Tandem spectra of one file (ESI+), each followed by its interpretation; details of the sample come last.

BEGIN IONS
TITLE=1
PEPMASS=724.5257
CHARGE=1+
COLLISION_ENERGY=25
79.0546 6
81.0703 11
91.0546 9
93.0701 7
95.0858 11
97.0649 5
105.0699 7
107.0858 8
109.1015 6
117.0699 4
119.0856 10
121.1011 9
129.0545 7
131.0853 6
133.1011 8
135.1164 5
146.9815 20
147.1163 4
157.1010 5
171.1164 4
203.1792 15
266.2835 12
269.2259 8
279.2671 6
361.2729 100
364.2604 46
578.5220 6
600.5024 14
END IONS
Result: The ion is C41H75NO7P+. (p = 1.00). Observed at 637 s.
Annotated peaks: m/z 79.0546 C6H7+ | m/z 81.0703 C6H9+ | m/z 91.0546 C7H7+ | m/z 93.0701 C7H9+ | m/z 95.0858 C7H11+ | m/z 97.0649 C6H9O+ | m/z 105.0699 C8H9+ | m/z 107.0858 C8H11+ | m/z 109.1015 C8H13+ | m/z 119.0856 C9H11+ | m/z 121.1011 C9H13+ | m/z 129.0545 C6H9O3+ | m/z 131.0853 C10H11+ | m/z 133.1011 C10H13+ | m/z 135.1164 C10H15+ | m/z 147.1163 C11H15+ | m/z 157.1010 C12H13+ | m/z 171.1164 C13H15+ | m/z 203.1792 C15H23+ | m/z 269.2259 C20H29+ | m/z 361.2729 C23H37O3+ | m/z 364.2604 C18H39NO4P+

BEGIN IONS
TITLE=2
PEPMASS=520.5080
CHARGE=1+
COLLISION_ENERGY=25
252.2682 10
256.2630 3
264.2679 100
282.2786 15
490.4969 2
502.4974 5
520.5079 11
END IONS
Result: Fragments are those of a ceramide. Mass fits Cer 18:1;O2/16:0, C34H67NO3, as [M+H-H2O]+. Observed at 638 s.
Annotated peaks: m/z 252.2682 C17H34N+ | m/z 264.2679 C18H34N+ | m/z 282.2786 C18H36NO+ | m/z 502.4974 C34H64NO+ (loss of H2O) | m/z 520.5079 C34H66NO2+ precursor

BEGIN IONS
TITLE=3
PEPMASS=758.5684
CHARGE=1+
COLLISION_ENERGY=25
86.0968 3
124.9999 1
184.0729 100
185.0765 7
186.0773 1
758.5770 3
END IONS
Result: Level 3: PC 34:2 | C42H80NO8P | [M+H]+. Observed at 638 s.
Annotated peaks: m/z 184.0729 C5H15NO4P+ | m/z 758.5770 C42H81NO8P+ precursor

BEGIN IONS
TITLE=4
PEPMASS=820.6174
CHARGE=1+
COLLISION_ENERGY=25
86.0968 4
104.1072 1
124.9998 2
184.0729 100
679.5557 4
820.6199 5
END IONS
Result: ether phosphatidylcholine; PC O-40:6; C48H86NO7P; [M+H]+. Only the total of carbons and double bonds is known. Observed at 638 s.
Annotated peaks: m/z 184.0729 C5H15NO4P+ | m/z 820.6199 C48H87NO7P+ precursor

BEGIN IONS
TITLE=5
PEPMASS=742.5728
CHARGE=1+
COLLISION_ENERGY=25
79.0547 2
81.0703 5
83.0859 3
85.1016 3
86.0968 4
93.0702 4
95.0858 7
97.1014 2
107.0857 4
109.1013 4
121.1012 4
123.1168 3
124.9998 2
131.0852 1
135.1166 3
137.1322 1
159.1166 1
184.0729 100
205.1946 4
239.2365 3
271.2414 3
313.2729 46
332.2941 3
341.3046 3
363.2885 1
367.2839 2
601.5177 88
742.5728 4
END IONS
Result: ether phosphatidylcholine; PC O-34:3; C42H80NO7P; [M+H]+. Only the total of carbons and double bonds is known. Observed at 638 s.
Annotated peaks: m/z 81.0703 C6H9+ | m/z 93.0702 C7H9+ | m/z 95.0858 C7H11+ | m/z 109.1013 C8H13+ | m/z 184.0729 C5H15NO4P+ | m/z 205.1946 C15H25+ | m/z 601.5177 C39H69O4+ (loss of C3H12NO3P) | m/z 742.5728 C42H81NO7P+ precursor

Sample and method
Sample origin: Homo sapiens
Acquired on: ABI Sciex 6600 TripleTOF
This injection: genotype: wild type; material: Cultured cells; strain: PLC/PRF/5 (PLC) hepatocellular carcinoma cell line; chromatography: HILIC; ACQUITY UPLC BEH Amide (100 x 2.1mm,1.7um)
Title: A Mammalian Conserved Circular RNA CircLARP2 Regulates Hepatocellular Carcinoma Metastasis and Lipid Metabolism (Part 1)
